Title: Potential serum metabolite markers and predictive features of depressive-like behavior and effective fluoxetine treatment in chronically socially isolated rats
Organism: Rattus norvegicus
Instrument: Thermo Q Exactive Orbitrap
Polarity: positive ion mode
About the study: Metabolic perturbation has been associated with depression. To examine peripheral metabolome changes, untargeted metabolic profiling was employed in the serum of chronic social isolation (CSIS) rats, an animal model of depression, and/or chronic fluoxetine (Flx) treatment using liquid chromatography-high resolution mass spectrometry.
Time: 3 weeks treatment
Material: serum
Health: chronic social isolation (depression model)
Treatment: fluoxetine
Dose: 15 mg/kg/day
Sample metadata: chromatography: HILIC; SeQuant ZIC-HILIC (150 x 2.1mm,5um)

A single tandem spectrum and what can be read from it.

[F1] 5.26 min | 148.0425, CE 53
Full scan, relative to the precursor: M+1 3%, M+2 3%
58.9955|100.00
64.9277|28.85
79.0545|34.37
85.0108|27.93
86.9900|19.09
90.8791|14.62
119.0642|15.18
Assigned ions: 85.0108 C4H5S+, 58.9955 C2H3S+. Ion formula C5H10NO2S+; adduct and structure open.
